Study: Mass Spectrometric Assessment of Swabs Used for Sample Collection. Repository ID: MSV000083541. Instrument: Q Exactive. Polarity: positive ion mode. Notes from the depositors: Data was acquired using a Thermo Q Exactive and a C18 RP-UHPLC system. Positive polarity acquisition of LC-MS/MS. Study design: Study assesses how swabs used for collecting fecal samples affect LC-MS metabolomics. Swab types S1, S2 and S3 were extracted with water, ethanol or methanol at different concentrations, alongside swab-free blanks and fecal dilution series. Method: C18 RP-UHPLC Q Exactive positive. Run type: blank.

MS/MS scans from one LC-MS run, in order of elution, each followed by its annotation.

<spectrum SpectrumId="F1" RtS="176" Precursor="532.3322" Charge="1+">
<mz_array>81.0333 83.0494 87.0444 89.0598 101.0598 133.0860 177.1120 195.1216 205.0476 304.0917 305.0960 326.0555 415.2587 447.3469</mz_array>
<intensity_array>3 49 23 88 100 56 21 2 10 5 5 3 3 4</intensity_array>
<assignment>"" "C5H7O+" "C4H7O2+" "C4H9O2+" "C5H9O2+" "C6H13O3+" "C8H17O4+" "" "" "" "" "" "" ""</assignment>
</spectrum>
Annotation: Ion C23H50NO12+, likely [M+NH4]+ of C23H46O12; structure open.

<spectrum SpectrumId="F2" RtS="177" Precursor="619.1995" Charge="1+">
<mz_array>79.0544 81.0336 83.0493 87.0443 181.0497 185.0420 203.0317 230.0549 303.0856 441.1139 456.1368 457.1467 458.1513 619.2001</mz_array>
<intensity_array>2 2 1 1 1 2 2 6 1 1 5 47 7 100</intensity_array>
<assignment>"" "C5H5O+" "" "" "" "C6H10NaO5+" "" "C11H11NaO4+•" "" "" "" "C22H26NaO9+" "" "C28H36NaO14+ (precursor)"</assignment>
</spectrum>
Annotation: Ion C28H36NaO14+, likely [M+Na]+ of C28H36O14; structure open.
Candidates for C28H36O14 [M+Na]+, with the chance of each: COc1cc(C(=O)C2COC(c3cc(OC)c(OC4OC(CO)C(O)C(O)C4O)c(OC)c3)C2CO)cc(OC)c1O 16%; COc1cc(C=CCO)cc(OC)c1OC(CO)C(=O)c1cc(OC)c(OC2OC(CO)C(O)C(O)C2O)c(OC)c1 (in silico) 6%; none of these 78%

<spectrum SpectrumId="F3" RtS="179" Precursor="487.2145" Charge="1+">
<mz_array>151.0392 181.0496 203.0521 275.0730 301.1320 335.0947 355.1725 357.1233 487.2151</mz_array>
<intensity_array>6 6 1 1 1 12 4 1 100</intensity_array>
<assignment>"C8H7O3+" "C9H9O4+" "C6H12NaO6+" "C9H16NaO8+" "" "C11H20NaO10+" "C16H28NaO7+" "" "C21H36NaO11+ (precursor)"</assignment>
</spectrum>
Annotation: Ion C21H36NaO11+, likely [M+Na]+ of C21H36O11; structure open.

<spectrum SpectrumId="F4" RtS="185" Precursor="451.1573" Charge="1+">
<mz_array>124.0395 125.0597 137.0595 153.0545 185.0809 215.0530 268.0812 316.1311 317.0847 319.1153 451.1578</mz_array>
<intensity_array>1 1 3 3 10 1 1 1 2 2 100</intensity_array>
<assignment>"" "C7H9O2+" "C8H9O2+" "C8H9O3+" "C9H13O4+" "C7H12NaO6+" "" "C18H20O5+•" "C11H18NaO9+" "C15H20NaO6+" "C20H28NaO10+ (precursor)"</assignment>
</spectrum>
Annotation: Ion C20H28NaO10+, likely [M+Na]+ of C20H28O10; structure open.

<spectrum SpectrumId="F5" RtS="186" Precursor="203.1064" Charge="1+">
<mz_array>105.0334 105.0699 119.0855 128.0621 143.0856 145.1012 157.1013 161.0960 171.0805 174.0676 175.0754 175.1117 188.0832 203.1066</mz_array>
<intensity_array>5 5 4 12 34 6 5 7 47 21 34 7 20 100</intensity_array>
<assignment>"C7H5O+ (C6H10O lost)" "C8H9+ (C5H6O2 lost)" "C9H11+ (C4H4O2 lost)" "C10H8+•" "C11H11+ (C2H4O2 lost)" "C11H13+ (C2H2O2 lost)" "C12H13+ (CH2O2 lost)" "C11H13O+ (C2H2O lost)" "C12H11O+ (CH4O lost)" "C11H10O2+•" "C11H11O2+ (C2H4 lost)" "C12H15O+ (CO lost)" "C12H12O2+•" "C13H15O2+ (precursor)"</assignment>
</spectrum>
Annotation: Ion formula C13H15O2+; adduct and structure open.

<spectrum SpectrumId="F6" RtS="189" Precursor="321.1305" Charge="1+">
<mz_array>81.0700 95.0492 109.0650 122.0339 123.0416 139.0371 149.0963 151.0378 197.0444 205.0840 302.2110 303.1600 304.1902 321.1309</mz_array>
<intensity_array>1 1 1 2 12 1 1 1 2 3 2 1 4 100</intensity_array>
<assignment>"C6H9+" "C6H7O+" "C7H9O+" "" "C5H8NaO2+" "C5H8NaO3+" "C10H13O+" "" "C9H9O5+" "C10H14NaO3+" "" "" "" "C15H22NaO6+ (precursor)"</assignment>
</spectrum>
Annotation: Ion C15H22NaO6+, likely [M+Na]+ of C15H22O6; structure open.

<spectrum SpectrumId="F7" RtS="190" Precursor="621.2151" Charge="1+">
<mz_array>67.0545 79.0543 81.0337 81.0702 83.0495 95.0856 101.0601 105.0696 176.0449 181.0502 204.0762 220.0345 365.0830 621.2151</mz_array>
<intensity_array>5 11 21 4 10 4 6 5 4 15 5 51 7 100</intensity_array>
<assignment>"C5H7+" "C6H7+" "C5H5O+" "C6H9+" "C5H7O+" "C7H11+" "C5H9O2+" "C8H9+" "" "C9H9O4+" "" "C9H9NaO5+•" "C15H18NaO9+" "C28H38NaO14+ (precursor)"</assignment>
</spectrum>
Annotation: Ion C28H38NaO14+, likely [M+Na]+ of C28H38O14; structure open. Likely class: Tannins.
Candidates for C28H38O14 [M+Na]+, with the chance of each: COc1cc(C(=O)OCC2OC(OC(C=CC3(O)C4(C)COC3(C)CC(=O)C4)CO)C(O)C(O)C2O)cc(OC)c1O (in silico) 6%; COc1cc(CCCO)ccc1OC(CO)COC1OC(COC(=O)c2cc(OC)c(O)c(OC)c2)C(O)C(O)C1O (in silico) 6%; none of these 88%

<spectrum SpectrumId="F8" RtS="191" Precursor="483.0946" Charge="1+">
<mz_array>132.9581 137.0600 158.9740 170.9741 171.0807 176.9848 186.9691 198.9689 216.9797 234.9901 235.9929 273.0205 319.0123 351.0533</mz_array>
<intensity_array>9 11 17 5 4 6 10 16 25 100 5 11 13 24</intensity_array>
<assignment>"C3HO4S+" "C8H9O2+" "C5H3O4S+" "" "C12H11O+" "C5H5O5S+" "" "" "C7H5O6S+" "C7H7O7S+" "" "C14H9O4S+" "C11H11O9S+" "C16H15O7S+"</assignment>
</spectrum>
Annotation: Best formula C21H22O11S as [M+H]+; not identified further.
